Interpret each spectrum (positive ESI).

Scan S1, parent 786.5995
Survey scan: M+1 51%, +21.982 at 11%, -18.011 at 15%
86.0963 (7)[C5H12N+]  184.0729 (100)[C5H15NO4P+]
Call: The ion is C44H85NO8P+. (p = 1.00). RT 1221 s. Collision energy 30.

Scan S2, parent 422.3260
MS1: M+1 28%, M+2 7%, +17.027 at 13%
57.0699 (10)[C4H9+]  71.0853 (14)[C5H11+]  92.0109 (15)  149.0230 (100)[C8H5O3+]  167.0337 (11)[C8H7O4+]  215.0396 (4)
Call: Likely formula C25H40O4 ([M+NH4]+, ion C25H44NO4+). Class: Benzene and substituted derivatives. (p = 0.93). RT 1222 s. Collision energy 30.

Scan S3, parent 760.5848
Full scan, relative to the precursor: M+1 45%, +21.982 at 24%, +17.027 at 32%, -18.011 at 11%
86.0966 (6)[C5H12N+]  92.0083 (7)  184.0733 (100)[C5H15NO4P+]
Call: Lipid: PC 34:1 (C42H82NO8P, [M+H]+). Sum composition; the individual chains are not resolved. RT 1222 s. Collision energy 30.

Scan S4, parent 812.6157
86.0962 (9)[C5H12N+]  92.0104 (5)  167.9792 (5)  184.0728 (100)[C5H15NO4P+]
Call: Lipid PC 38:3 (C46H86NO8P, [M+H]+); chains and positions are not fixed. (p = 0.94). RT 1223 s. Collision energy 30.

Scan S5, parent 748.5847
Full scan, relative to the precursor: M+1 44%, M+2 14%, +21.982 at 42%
86.0963 (6)[C5H12N+]  184.0729 (100)[C5H15NO4P+]
Call: Likely formula C41H82NO8P ([M+H]+, ion C41H83NO8P+). (p = 0.99). RT 1223 s. Collision energy 30.

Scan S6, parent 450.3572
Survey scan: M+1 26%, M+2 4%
60.0808 (100)[C3H10N+]  149.0230 (11)[C8H5O3+]
Call: The ion is C27H48NO4+. (p = 0.97). RT 1227 s. Collision energy 30.

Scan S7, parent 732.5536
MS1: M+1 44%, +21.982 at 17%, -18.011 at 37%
55.0545 (5)[C4H7+]  57.0701 (11)[C4H9+]  67.0542 (18)[C5H7+]  69.0699 (16)[C5H9+]  71.0853 (13)[C5H11+]  81.0697 (22)[C6H9+]  83.0856 (19)[C6H11+]  85.1011 (10)[C6H13+]  92.0077 (11)  95.0856 (25)[C7H11+]  97.1010 (15)[C7H13+]  107.0855 (5)[C8H11+]  109.1011 (18)[C8H13+]  111.1166 (8)[C8H15+]  121.1006 (9)[C9H13+]  129.9669 (5)  135.1161 (8)[C10H15+]  149.1326 (8)[C11H17+]  184.0730 (54)[C5H15NO4P+]  265.2518 (10)[C18H33O+]  392.2671 (7)  498.9307 (6)  591.5320 (100)[C38H71O4+]
Call: The ion is C40H79NO8P+. Class: Glycerophospholipids. (p = 1.00). RT 1227 s. Collision energy 30.

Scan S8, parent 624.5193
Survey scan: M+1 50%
53.9379 (12)  60.0146 (10)  67.0543 (25)[C5H7+]  69.0699 (21)[C5H9+]  71.0494 (48)[C4H7O+]  81.0700 (27)[C6H9+]  83.0857 (22)[C6H11+]  88.1118 (93)  93.0699 (11)[C7H9+]  95.0857 (26)[C7H11+]  109.1012 (14)[C8H13+]  121.1013 (34)[C9H13+]  134.1104 (12)  135.1176 (19)  149.1334 (13)  155.9562 (12)  353.2668 (100)[C21H37O4+]  381.2991 (82)[C23H41O4+]  519.4435 (69)[C36H57NO+•]  560.4207 (15)
Call: The ion is C37H70NO6+. Class: Glycerolipids. (p = 0.93). RT 1228 s. Collision energy 30.

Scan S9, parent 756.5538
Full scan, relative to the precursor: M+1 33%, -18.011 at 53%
57.0700 (43)[C4H9+]  71.0858 (28)[C5H11+]  79.0539 (21)[C6H7+]  81.0697 (17)[C6H9+]  92.0108 (57)  93.0696 (33)[C7H9+]  95.0853 (28)[C7H11+]  109.1015 (18)[C8H13+]  327.2888 (100)[C20H39O3+]  366.0551 (22)  615.5330 (62)[C40H71O4+]
Call: Lipid: PE 37:3 (C42H78NO8P, [M+H]+). Sum composition; the individual chains are not resolved. RT 1228 s. Collision energy 30.

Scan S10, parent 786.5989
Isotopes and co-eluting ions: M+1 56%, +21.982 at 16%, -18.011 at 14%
86.0963 (7)[C5H12N+]  92.0092 (4)  184.0735 (100)[C5H15NO4P+]
Call: PC 36:2, C44H84NO8P, [M+H]+; phosphatidylcholine by its class-specific fragments. Sum composition; the individual chains are not resolved. RT 1229 s. Collision energy 30.

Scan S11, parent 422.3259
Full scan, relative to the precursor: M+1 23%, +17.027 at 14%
57.0701 (13)[C4H9+]  71.0853 (16)[C5H11+]  92.0112 (13)  124.0469 (4)  149.0230 (100)[C8H5O3+]  167.0336 (18)[C8H7O4+]  355.4100 (6)
Call: Likely formula C25H40O4 ([M+NH4]+, ion C25H44NO4+). (p = 0.93). RT 1229 s. Collision energy 30.

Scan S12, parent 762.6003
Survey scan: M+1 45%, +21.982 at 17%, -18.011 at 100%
86.0963 (5)[C5H12N+]  184.0730 (100)[C5H15NO4P+]
Call: Lipid PC 34:0 (C42H84NO8P, [M+H]+); chains and positions are not fixed. (p = 0.93). RT 1229 s. Collision energy 30.

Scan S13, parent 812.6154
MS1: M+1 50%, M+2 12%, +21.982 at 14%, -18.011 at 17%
86.0962 (9)[C5H12N+]  184.0729 (100)[C5H15NO4P+]
Call: PC 38:3, C46H86NO8P, [M+H]+; phosphatidylcholine by its class-specific fragments. Sum composition; the individual chains are not resolved. RT 1229 s. Collision energy 30.

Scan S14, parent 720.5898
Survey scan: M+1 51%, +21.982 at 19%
86.0964 (6)[C5H12N+]  184.0728 (100)[C5H15NO4P+]
Call: ether phosphatidylcholine; PC O-32:0; C40H82NO7P; [M+H]+. Sum composition; the individual chains are not resolved. RT 1231 s. Collision energy 30.

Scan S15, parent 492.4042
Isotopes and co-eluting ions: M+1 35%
85.1011 (9)[C6H13+]  102.1276 (100)
Call: Ion formula probably C30H54NO4+. (p = 0.81). RT 1233 s. Collision energy 30.

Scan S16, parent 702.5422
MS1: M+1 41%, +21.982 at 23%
57.0339 (9)[C3H5O+]  57.0699 (12)[C4H9+]  68.0690 (9)  69.0696 (20)[C5H9+]  71.0857 (10)[C5H11+]  81.0696 (13)[C6H9+]  83.0854 (22)[C6H11+]  84.8770 (10)  92.0103 (13)  95.0856 (26)[C7H11+]  97.1005 (12)[C7H13+]  121.1007 (12)[C9H13+]  135.1173 (13)[C10H15+]  252.0929 (10)  266.2847 (15)  325.2711 (51)  339.2892 (100)[C21H39O3+]  349.3524 (14)  364.2607 (17)[C18H39NO4P+]  385.2683 (11)  394.1068 (11)  429.9850 (10)
Call: The ion is C39H77NO7P+. Class: Glycerophospholipids. (p = 1.00). RT 1233 s. Collision energy 30.

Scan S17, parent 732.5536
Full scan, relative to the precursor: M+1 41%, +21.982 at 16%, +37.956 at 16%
55.0544 (6)[C4H7+]  57.0699 (11)[C4H9+]  67.0540 (9)[C5H7+]  69.0698 (14)[C5H9+]  71.0853 (8)[C5H11+]  81.0695 (19)[C6H9+]  83.0855 (14)[C6H11+]  85.1008 (5)[C6H13+]  92.0112 (5)  93.0699 (4)[C7H9+]  95.0851 (24)[C7H11+]  97.1011 (13)[C7H13+]  109.1008 (15)[C8H13+]  111.1167 (5)[C8H15+]  121.1011 (6)[C9H13+]  123.1166 (9)[C9H15+]  135.1166 (7)[C10H15+]  184.0727 (27)[C5H15NO4P+]  308.2943 (6)[C20H38NO+]  591.5334 (100)[C38H71O4+]
Call: The ion is C40H79NO8P+. (p = 1.00). RT 1234 s. Collision energy 30.

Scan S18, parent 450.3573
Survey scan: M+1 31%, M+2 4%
60.0808 (100)[C3H10N+]  149.0229 (10)[C8H5O3+]
Call: The ion is C27H48NO4+. (p = 0.97). RT 1234 s. Collision energy 30.

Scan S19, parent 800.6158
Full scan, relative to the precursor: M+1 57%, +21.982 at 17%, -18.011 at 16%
86.0962 (7)[C5H12N+]  92.0108 (8)  184.0727 (100)[C5H15NO4P+]
Call: The ion is C45H87NO8P+. (p = 0.98). RT 1234 s. Collision energy 30.

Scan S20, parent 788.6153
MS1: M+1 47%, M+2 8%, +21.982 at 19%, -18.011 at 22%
86.0963 (7)[C5H12N+]  92.0100 (7)  184.0734 (100)[C5H15NO4P+]
Call: Fragments are those of a phosphatidylcholine. Mass fits PC 36:1, C44H86NO8P, as [M+H]+. RT 1236 s. Collision energy 30.

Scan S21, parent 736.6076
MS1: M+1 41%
61.9109 (12)  67.0540 (28)[C5H7+]  69.0696 (11)[C5H9+]  74.0962 (42)  81.0698 (21)[C6H9+]  95.0853 (25)[C7H11+]  97.1005 (20)[C7H13+]  109.1010 (66)[C8H13+]  111.1167 (16)[C8H15+]  112.8517 (10)  114.8973 (11)  123.1166 (14)[C9H15+]  135.1167 (13)[C10H15+]  281.8885 (12)  304.7817 (11)  343.0820 (11)  380.3163 (13)[C23H42NO3+]  465.3566 (100)[C28H49O5+]  481.9724 (14)  547.4724 (28)[C35H63O4+]
Call: The ion is C44H82NO7+. (p = 0.93). RT 1236 s. Collision energy 30.

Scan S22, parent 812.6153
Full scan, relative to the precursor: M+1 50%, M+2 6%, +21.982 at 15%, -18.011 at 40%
86.0964 (10)[C5H12N+]  184.0728 (100)[C5H15NO4P+]  207.9980 (5)
Call: phosphatidylcholine; PC 38:3; C46H86NO8P; [M+H]+. Only the total of carbons and double bonds is known. RT 1237 s. Collision energy 30.

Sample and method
Species: Mus musculus
Acquired on: Thermo Q Exactive Orbitrap
Dose: 100 uM
Time: 96 h
Material: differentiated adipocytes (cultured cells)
Strain: 3T3-L1
Genotype: wild type
Treatment: branched-chain fatty acid mix (iso-FA 16:0, iso-FA 17:0, anteiso-FA 17:0)
Dataset: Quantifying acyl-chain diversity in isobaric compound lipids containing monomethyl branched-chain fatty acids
